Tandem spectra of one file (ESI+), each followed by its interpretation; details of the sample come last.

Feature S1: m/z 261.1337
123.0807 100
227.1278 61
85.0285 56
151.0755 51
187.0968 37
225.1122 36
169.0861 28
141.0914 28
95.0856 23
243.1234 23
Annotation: C12H21O6+; most likely C12H20O6 as [M+H]+. No structure assigned. Confidence 0.77. RT 2.5 min.
Peaks: 85.0285 C4H5O2+ (loss of C8H16O4); 95.0856 C7H11+ (loss of C5H10O6); 123.0807 C8H11O+ (loss of C4H10O5); 141.0914 C8H13O2+ (loss of C4H8O4); 151.0755 C9H11O2+ (loss of C3H10O4); 169.0861 C9H13O3+ (loss of C3H8O3); 187.0968 C9H15O4+ (loss of C3H6O2); 225.1122 C12H17O4+ (loss of 2 H2O); 243.1234 C12H19O5+ (loss of H2O)

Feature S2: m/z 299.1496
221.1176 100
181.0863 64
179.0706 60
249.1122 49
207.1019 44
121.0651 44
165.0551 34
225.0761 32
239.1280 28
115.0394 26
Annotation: C15H23O6+; most likely C15H22O6 as [M+H]+. No structure assigned. Confidence 0.90. RT 3.7 min.
Peaks: 115.0394 C5H7O3+ (loss of C10H16O3); 121.0651 C8H9O+ (loss of C7H14O5); 165.0551 C9H9O3+ (loss of C6H14O3); 179.0706 C10H11O3+ (loss of C5H12O3); 181.0863 C10H13O3+ (loss of C5H10O3); 207.1019 C12H15O3+ (loss of C3H8O3); 221.1176 C13H17O3+ (loss of C2H6O3); 225.0761 C11H13O5+ (loss of C4H10O); 239.1280 C13H19O4+ (loss of C2H4O2); 249.1122 C14H17O4+ (loss of CH6O2)

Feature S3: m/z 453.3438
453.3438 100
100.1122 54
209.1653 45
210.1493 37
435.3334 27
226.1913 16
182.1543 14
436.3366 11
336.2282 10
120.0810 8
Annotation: The ion is C24H45N4O4+. Likely class: Lactams. Confidence 1.00. RT 2.8 min.
Peaks: 100.1122 C6H14N+; 120.0810 C8H10N+; 182.1543 C11H20NO+; 209.1653 C12H21N2O+; 210.1493 C12H20NO2+; 226.1913 C12H24N3O+; 336.2282 C18H30N3O3+ (loss of C6H15NO); 435.3334 C24H43N4O3+ (loss of H2O); 453.3438 C24H45N4O4+ (precursor)

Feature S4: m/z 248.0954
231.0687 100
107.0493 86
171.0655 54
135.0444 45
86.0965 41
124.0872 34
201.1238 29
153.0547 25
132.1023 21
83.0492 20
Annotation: The ion is C10H18NO4S+. Confidence 0.97. RT 0.9 min.
Peaks: 83.0492 C5H7O+ (loss of C5H11NO3S); 107.0493 C7H7O+ (loss of C3H11NO3S); 135.0444 C8H7O2+ (loss of C2H11NO2S); 153.0547 C8H9O3+ (loss of C2H9NOS); 171.0655 C8H11O4+ (loss of C2H7NS); 231.0687 C10H15O4S+ (loss of NH3)

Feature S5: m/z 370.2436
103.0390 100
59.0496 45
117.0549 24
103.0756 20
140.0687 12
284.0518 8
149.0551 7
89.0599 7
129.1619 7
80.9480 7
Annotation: C16H36NO8+; most likely C16H32O8 as [M+NH4]+. No structure assigned. Likely class: Carboxylic acids and derivatives. Confidence 0.92. RT 3.0 min.
Ranked candidates for C16H32O8 [M+NH4]+: CC(C)(C)OC(=O)COCCOCCOCCOCCOCCO 0.19; none of these 0.81
Peaks: 59.0496 C3H7O+; 89.0599 C4H9O2+; 103.0390 C4H7O3+; 103.0756 C5H11O2+; 117.0549 C5H9O3+

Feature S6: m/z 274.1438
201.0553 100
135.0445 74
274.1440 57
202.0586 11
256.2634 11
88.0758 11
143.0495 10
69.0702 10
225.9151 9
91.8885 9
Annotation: Formula C16H19NO3, ion [M+H]+. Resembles Piperlonguminine (CC(C)CNC(=O)C=CC=Cc1ccc2c(c1)OCO2) but not peak for peak; possibly an isomer. Compound class: Organoheterocyclic compounds > Benzodioxoles. RT 4.5 min.
Peaks: 135.0445 C8H7O2+ (loss of C8H13NO); 143.0495 C10H7O+ (loss of C6H13NO2); 201.0553 C12H9O3+ (loss of C4H11N); 274.1440 C16H20NO3+ (precursor)

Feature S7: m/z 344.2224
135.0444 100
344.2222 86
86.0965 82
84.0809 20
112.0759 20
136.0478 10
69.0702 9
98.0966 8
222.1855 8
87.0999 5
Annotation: C21H29NO3, seen as [M+H]+. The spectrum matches Piperolein B, O=C(CCCCCCC=Cc1ccc2c(c1)OCO2)N1CCCCC1 (MSI level 2). Class: Benzodioxoles. RT 5.7 min.
Peaks: 69.0702 C5H9+; 84.0809 C5H10N+ tetrahydropyridinium (piperidine type); 86.0965 C5H12N+ (*N1CCCCC1); 98.0966 C6H12N+; 112.0759 C6H10NO+ (*C(=O)N1CCCCC1); 135.0444 C8H7O2+; 222.1855 C14H24NO+ (*C=CCCCCCCC(=O)N1CCCCC1); 344.2222 C21H30NO3+ (precursor)

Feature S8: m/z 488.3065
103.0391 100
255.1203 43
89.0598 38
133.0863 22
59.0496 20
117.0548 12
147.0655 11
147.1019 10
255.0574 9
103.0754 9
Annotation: C21H46NO11+; most likely C21H42O11 as [M+NH4]+. No structure assigned. Likely class: Carboxylic acids and derivatives. Confidence 0.94. RT 3.0 min.
Ranked candidates for C21H42O11 [M+NH4]+: CCOC(=O)COCCOCCOCCOCCOCCOCCOCCOCCOC 0.10; CCOCCOCCOCCOCCOCCOCCOCCOCCOCC(=O)OC 0.05; CC(C)(C)OC(=O)COCCOCCOCCOCCOCCOCCOCCOCO (in silico) 0.04; none of these 0.81
Peaks: 59.0496 C3H7O+; 89.0598 C4H9O2+; 103.0391 C4H7O3+; 103.0754 C5H11O2+; 117.0548 C5H9O3+; 133.0863 C6H13O3+; 147.0655 C6H11O4+; 147.1019 C7H15O3+

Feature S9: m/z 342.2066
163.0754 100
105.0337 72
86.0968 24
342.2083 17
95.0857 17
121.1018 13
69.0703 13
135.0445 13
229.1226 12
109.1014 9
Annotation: The ion is C21H28NO3+. Likely class: Benzodioxoles. Confidence 1.00. RT 5.5 min.
Peaks: 69.0703 C5H9+; 86.0968 C5H12N+; 95.0857 C7H11+; 105.0337 C7H5O+; 109.1014 C8H13+; 121.1018 C9H13+; 135.0445 C8H7O2+; 163.0754 C10H11O2+ (loss of C11H17NO); 229.1226 C15H17O2+ (loss of C6H11NO); 342.2083 C21H28NO3+ (precursor)

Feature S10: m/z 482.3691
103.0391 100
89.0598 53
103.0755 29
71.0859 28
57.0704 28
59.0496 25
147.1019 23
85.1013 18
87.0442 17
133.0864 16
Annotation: C24H52NO8+; most likely C24H48O8 as [M+NH4]+. No structure assigned. Confidence 0.96. RT 6.0 min.
Ranked candidates for C24H48O8 [M+NH4]+: 3,6,9,12,15,18-Hexaoxatriacontanoic acid, CCCCCCCCCCCCOCCOCCOCCOCCOCCOCC(=O)O 0.24; CCCCCCCCOCCOCCOCCOCCOCCOCC(=O)OC(C)(C)C 0.07; none of these 0.69
Peaks: 57.0704 C4H9+; 59.0496 C3H7O+; 71.0859 C5H11+; 85.1013 C6H13+; 87.0442 C4H7O2+; 89.0598 C4H9O2+; 103.0391 C4H7O3+; 103.0755 C5H11O2+; 133.0864 C6H13O3+; 147.1019 C7H15O3+

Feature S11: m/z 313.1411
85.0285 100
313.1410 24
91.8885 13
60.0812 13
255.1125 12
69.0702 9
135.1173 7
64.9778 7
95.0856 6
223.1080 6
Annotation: C14H26KO5+; most likely C14H26O5 as [M+K]+. No structure assigned. This ion alone may not settle the call. Confidence 0.91. RT 3.9 min.
Peaks: 69.0702 C5H9+; 85.0285 C4H5O2+; 95.0856 C7H11+; 135.1173 C10H15+ (loss of C4H11KO5); 313.1410 C14H26KO5+ (precursor)

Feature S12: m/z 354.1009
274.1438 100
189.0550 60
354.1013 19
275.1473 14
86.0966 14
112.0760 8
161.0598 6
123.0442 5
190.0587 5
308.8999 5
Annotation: C16H20NO6S+; most likely C16H19NO6S as [M+H]+. No structure assigned. Confidence 0.95. RT 4.7 min.
Ranked candidates for C16H19NO6S [M+H]+: O=C(C=CC=Cc1ccc(O)c(OS(=O)(=O)O)c1)N1CCCCC1 (in silico) 0.08; O=C(C=CC=Cc1ccc(OS(=O)(=O)O)c(O)c1)N1CCCCC1 (in silico) 0.07; none of these 0.85
Peaks: 86.0966 C5H12N+; 112.0760 C6H10NO+; 123.0442 C7H7O2+; 161.0598 C10H9O2+ (loss of C6H11NO4S); 189.0550 C11H9O3+ (loss of C5H11NO3S); 274.1438 C16H20NO3+ (loss of SO3); 354.1013 C16H20NO6S+ (precursor)

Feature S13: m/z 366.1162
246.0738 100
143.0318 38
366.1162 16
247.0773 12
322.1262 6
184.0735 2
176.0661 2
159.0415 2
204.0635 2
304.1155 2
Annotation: C15H21NNaO8+; most likely C15H21NO8 as [M+Na]+. No structure assigned. Likely class: Carboxylic acids and derivatives. Confidence 0.99. RT 0.4 min.
Ranked candidates for C15H21NO8 [M+Na]+: O=CC(NC(Cc1ccc(O)cc1)C(=O)O)C(O)C(O)C(O)CO (in silico) 0.09; N-(1-deoxy-fructopyranos-1-yl)-tyrosine betaine, O=C(O)C(Cc1ccc(O)cc1)NCC1(O)OCC(O)C(O)C1O 0.07; O=C(O)C(Cc1ccc(O)cc1)N=CC(O)C(O)C(O)C(O)CO (in silico) 0.03; none of these 0.81
Peaks: 143.0318 C4H8NaO4+; 246.0738 C11H13NNaO4+ (loss of C4H8O4); 322.1262 C14H21NNaO6+ (loss of CO2); 366.1162 C15H21NNaO8+ (precursor)

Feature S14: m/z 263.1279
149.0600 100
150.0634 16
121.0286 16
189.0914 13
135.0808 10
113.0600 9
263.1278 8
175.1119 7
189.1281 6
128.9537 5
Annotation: The ion is C15H19O4+. Confidence 1.00. RT 4.5 min.
Peaks: 113.0600 C6H9O2+ (loss of C9H10O2); 121.0286 C7H5O2+ (loss of C8H14O2); 135.0808 C9H11O+ (loss of C6H8O3); 149.0600 C9H9O2+ (loss of C6H10O2); 175.1119 C12H15O+ (loss of C3H4O3); 189.0914 C12H13O2+ (loss of C3H6O2); 189.1281 C13H17O+ (loss of C2H2O3); 263.1278 C15H19O4+ (precursor)

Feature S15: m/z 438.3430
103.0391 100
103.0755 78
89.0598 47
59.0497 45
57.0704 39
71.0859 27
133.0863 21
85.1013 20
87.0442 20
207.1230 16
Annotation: C22H48NO7+; most likely C22H44O7 as [M+NH4]+. No structure assigned. Confidence 0.97. RT 6.0 min.
Ranked candidates for C22H44O7 [M+NH4]+: 3,6,9,12,15-Pentaoxaheptacosanoicacid, CCCCCCCCCCCCOCCOCCOCCOCCOCC(=O)O 0.49; none of these 0.51
Peaks: 57.0704 C4H9+; 59.0497 C3H7O+; 71.0859 C5H11+; 85.1013 C6H13+; 87.0442 C4H7O2+; 89.0598 C4H9O2+; 103.0391 C4H7O3+; 103.0755 C5H11O2+; 133.0863 C6H13O3+; 207.1230 C9H19O5+

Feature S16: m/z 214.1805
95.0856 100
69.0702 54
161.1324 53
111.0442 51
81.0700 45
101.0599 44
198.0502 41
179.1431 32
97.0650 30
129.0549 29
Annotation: The ion is C12H24NO2+. Confidence 0.99. RT 3.8 min.
Peaks: 69.0702 C5H9+ (loss of C7H15NO2); 81.0700 C6H9+ (loss of C6H15NO2); 95.0856 C7H11+ (loss of C5H13NO2); 97.0650 C6H9O+ (loss of C6H15NO); 101.0599 C5H9O2+ (loss of C7H15N); 111.0442 C6H7O2+ (loss of C6H17N); 161.1324 C12H17+ (loss of 2 H2O + NH3); 179.1431 C12H19O+ (loss of H2O + NH3)

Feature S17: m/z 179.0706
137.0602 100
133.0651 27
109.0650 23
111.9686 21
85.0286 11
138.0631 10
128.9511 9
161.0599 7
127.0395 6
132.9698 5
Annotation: The ion is C10H11O3+. Confidence 1.00. RT 0.8 min.
Peaks: 85.0286 C4H5O2+ (loss of C6H6O); 109.0650 C7H9O+ (loss of C3H2O2); 127.0395 C6H7O3+ (loss of C4H4); 133.0651 C9H9O+ (loss of CH2O2); 137.0602 C8H9O2+ (loss of C2H2O); 161.0599 C10H9O2+ (loss of H2O)

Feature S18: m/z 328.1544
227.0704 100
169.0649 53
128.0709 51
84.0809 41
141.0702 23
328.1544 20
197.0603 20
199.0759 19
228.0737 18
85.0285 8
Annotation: C19H22NO4+; most likely C19H21NO4 as [M+H]+. No structure assigned. Likely class: Benzodioxoles. Confidence 0.95. RT 4.1 min.
Peaks: 84.0809 C5H10N+; 85.0285 C4H5O2+; 128.0709 C6H10NO2+; 141.0702 C11H9+ (loss of C8H13NO4); 169.0649 C12H9O+ (loss of C7H13NO3); 197.0603 C13H9O2+ (loss of C6H13NO2); 199.0759 C13H11O2+ (loss of C6H11NO2); 227.0704 C14H11O3+ (loss of C5H11NO); 328.1544 C19H22NO4+ (precursor)

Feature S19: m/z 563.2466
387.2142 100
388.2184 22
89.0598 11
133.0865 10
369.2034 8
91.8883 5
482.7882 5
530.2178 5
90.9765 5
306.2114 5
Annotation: C27H40NaO11+; most likely C27H40O11 as [M+Na]+. No structure assigned. This ion alone may not settle the call. Confidence 0.91. RT 4.1 min.
Peaks: 89.0598 C4H9O2+; 133.0865 C6H13O3+; 369.2034 C21H30NaO4+ (loss of C6H10O7); 387.2142 C21H32NaO5+ (loss of C6H8O6)

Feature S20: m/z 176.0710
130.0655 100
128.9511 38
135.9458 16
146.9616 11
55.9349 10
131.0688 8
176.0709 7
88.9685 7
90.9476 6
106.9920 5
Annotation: Best structure, with high confidence: Indole-3-acetic acid, O=C(O)Cc1c[nH]c2ccccc12 (C10H9NO2, [M+H]+). Likely class: Indoles and derivatives. Confidence 0.90. RT 3.1 min.
Ranked candidates for C10H9NO2 [M+H]+: Indole-3-acetic acid, O=C(O)Cc1c[nH]c2ccccc12 0.90; none of these 0.10
Peaks: 130.0655 C9H8N+ indolylmethyl (quinolinium); 176.0709 C10H10NO2+ (precursor)

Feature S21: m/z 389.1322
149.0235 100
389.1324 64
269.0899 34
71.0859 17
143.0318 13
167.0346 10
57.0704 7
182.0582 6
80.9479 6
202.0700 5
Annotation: C17H22N2NaO7+; most likely C17H22N2O7 as [M+Na]+. No structure assigned. Confidence 0.97. RT 0.9 min.
Ranked candidates for C17H22N2O7 [M+Na]+: O=CC(NC(Cc1c[nH]c2ccccc12)C(=O)O)C(O)C(O)C(O)CO (in silico) 0.17; Tryptophan 2-C-mannoside, NC(Cc1c(C2OC(CO)C(O)C(O)C2O)[nH]c2ccccc12)C(=O)O 0.08; O=C(O)C1Cc2c([nH]c3ccccc23)C(C(O)C(O)C(O)C(O)CO)N1 0.04; none of these 0.71
Peaks: 57.0704 C4H9+; 71.0859 C5H11+; 143.0318 C4H8NaO4+; 149.0235 C8H5O3+; 167.0346 C8H7O4+; 182.0582 C10H9NNaO+; 269.0899 C13H14N2NaO3+ (loss of C4H8O4); 389.1324 C17H22N2NaO7+ (precursor)

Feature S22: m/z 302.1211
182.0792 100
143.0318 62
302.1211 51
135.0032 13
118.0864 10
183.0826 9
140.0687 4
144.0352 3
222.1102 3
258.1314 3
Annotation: C11H21NNaO7+; most likely C11H21NO7 as [M+Na]+. No structure assigned. This ion alone may not settle the call. Confidence 0.92. RT 0.3 min.
Peaks: 118.0864 C5H12NO2+ (loss of C6H9NaO5); 140.0687 C5H11NNaO2+ (loss of C6H10O5); 143.0318 C4H8NaO4+ (loss of C7H13NO3); 182.0792 C7H13NNaO3+ (loss of C4H8O4); 302.1211 C11H21NNaO7+ (precursor)

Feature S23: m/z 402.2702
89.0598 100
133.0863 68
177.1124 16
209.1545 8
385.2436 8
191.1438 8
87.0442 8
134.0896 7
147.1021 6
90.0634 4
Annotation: C17H40NO9+; most likely C17H36O9 as [M+NH4]+. No structure assigned. Likely class: Organooxygen compounds. Confidence 0.96. RT 2.5 min.
Ranked candidates for C17H36O9 [M+NH4]+: COCCOCCOCCOCCOCCOCCOCCOCCO 0.23; OCCOCCOCCOCCCOCCOCCOCCOCCO (in silico) 0.06; OCCOCCOCCCOCCOCCOCCOCCOCCO (in silico) 0.03; none of these 0.68
Peaks: 87.0442 C4H7O2+; 89.0598 C4H9O2+; 133.0863 C6H13O3+; 147.1021 C7H15O3+; 177.1124 C8H17O4+; 191.1438 C13H19O+; 209.1545 C13H21O2+ (loss of C4H19NO7); 385.2436 C17H37O9+ (loss of NH3)

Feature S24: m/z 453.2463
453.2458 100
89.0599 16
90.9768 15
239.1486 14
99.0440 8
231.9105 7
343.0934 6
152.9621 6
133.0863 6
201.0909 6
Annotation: C22H38NaO8+; most likely C22H38O8 as [M+Na]+. No structure assigned. This ion alone may not settle the call. Confidence 0.91. RT 4.7 min.
Peaks: 89.0599 C4H9O2+; 99.0440 C5H7O2+; 133.0863 C6H13O3+; 201.0909 C13H13O2+; 239.1486 C10H23O6+; 453.2458 C22H38NaO8+ (precursor)

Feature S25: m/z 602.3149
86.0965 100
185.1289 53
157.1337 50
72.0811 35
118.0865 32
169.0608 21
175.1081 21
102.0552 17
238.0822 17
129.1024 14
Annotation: C25H44N7O10+; most likely C25H43N7O10 as [M+H]+. No structure assigned. Likely class: Polypeptides. Confidence 0.93. RT 1.9 min.
Ranked candidates for C25H43N7O10 [M+H]+: CC(C)CC(N)C(=O)NC(C)C(=O)NC(CCC(=O)O)C(=O)NCC(=O)NCC(=O)NCC(=O)NC(C(=O)O)C(C)C (in silico) 0.11; none of these 0.89
Peaks: 72.0811 C4H10N+; 86.0965 C5H12N+; 102.0552 C4H8NO2+; 118.0865 C5H12NO2+; 129.1024 C6H13N2O+; 157.1337 C8H17N2O+; 169.0608 C7H9N2O3+; 175.1081 C7H15N2O3+; 185.1289 C9H17N2O2+; 238.0822 C10H12N3O4+

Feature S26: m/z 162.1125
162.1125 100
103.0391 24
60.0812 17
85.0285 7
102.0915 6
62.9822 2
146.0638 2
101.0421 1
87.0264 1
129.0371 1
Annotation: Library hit: Carnitine; C7H15NO3; [M+H]+; C[N+](C)(C)CC(O)CC(=O)[O-]. Compound class: Organic nitrogen compounds > Organonitrogen compounds. RT 0.5 min.
Peaks: 60.0812 C3H10N+ protonated trimethylamine; 85.0285 C4H5O2+ acylcarnitine marker; 102.0915 C5H12NO+ (loss of C2H4O2); 103.0391 C4H7O3+ (loss of C3H9N); 162.1125 C7H16NO3+ (precursor)

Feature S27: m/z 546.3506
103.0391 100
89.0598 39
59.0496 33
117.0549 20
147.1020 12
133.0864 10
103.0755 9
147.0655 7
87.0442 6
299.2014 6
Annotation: C24H52NO12+; most likely C24H48O12 as [M+NH4]+. No structure assigned. Confidence 0.94. RT 3.2 min.
Ranked candidates for C24H48O12 [M+NH4]+: CC(C)(C)OC(=O)COCCOCCOCCOCCOCCOCCOCCOCCOCCO 0.16; COCCOCCOCCOCCOCCOCCOCCOCCOCCOCC(=O)OC(C)C (in silico) 0.05; none of these 0.79
Peaks: 59.0496 C3H7O+; 87.0442 C4H7O2+; 89.0598 C4H9O2+; 103.0391 C4H7O3+; 103.0755 C5H11O2+; 117.0549 C5H9O3+; 133.0864 C6H13O3+; 147.0655 C6H11O4+; 147.1020 C7H15O3+; 299.2014 C20H27O2+

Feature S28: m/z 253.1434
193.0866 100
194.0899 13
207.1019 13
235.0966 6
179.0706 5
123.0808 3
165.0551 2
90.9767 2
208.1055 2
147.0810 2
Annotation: C14H21O4+; most likely C14H20O4 as [M+H]+. No structure assigned. Confidence 0.92. RT 3.3 min.
Peaks: 179.0706 C10H11O3+ (loss of C4H10O); 193.0866 C11H13O3+ (loss of C3H8O); 207.1019 C12H15O3+ (loss of C2H6O)

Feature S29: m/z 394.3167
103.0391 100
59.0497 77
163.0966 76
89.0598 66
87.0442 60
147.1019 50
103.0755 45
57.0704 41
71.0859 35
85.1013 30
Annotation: C20H44NO6+; most likely C20H40O6 as [M+NH4]+. No structure assigned. Confidence 0.96. RT 6.0 min.
Ranked candidates for C20H40O6 [M+NH4]+: 2-[2-[2-(2-dodecoxyethoxy)ethoxy]ethoxy]acetic acid, CCCCCCCCCCCCOCCOCCOCCOCC(=O)O 0.44; none of these 0.56
Peaks: 57.0704 C4H9+; 59.0497 C3H7O+; 71.0859 C5H11+; 85.1013 C6H13+; 87.0442 C4H7O2+; 89.0598 C4H9O2+; 103.0391 C4H7O3+; 103.0755 C5H11O2+; 147.1019 C7H15O3+; 163.0966 C7H15O4+

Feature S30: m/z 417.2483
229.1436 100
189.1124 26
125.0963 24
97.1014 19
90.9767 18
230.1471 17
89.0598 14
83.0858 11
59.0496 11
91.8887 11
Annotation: C21H37O8+; most likely C21H36O8 as [M+H]+. No structure assigned. Confidence 0.91. RT 4.6 min.
Ranked candidates for C21H36O8 [M+H]+: 9-[2-(8-carboxyoctanoyloxy)propoxy]-9-oxononanoic acid, CC(COC(=O)CCCCCCCC(=O)O)OC(=O)CCCCCCCC(=O)O 0.22; O=C(O)CCCCCCCC(=O)OCCCOC(=O)CCCCCCCC(=O)O (in silico) 0.07; none of these 0.71
Peaks: 59.0496 C3H7O+; 83.0858 C6H11+; 89.0598 C4H9O2+; 97.1014 C7H13+; 125.0963 C8H13O+; 189.1124 C9H17O4+; 229.1436 C12H21O4+ (loss of C9H16O4)

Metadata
Organism or sample type: Homo sapiens
Acquired on: Q Exactive
Study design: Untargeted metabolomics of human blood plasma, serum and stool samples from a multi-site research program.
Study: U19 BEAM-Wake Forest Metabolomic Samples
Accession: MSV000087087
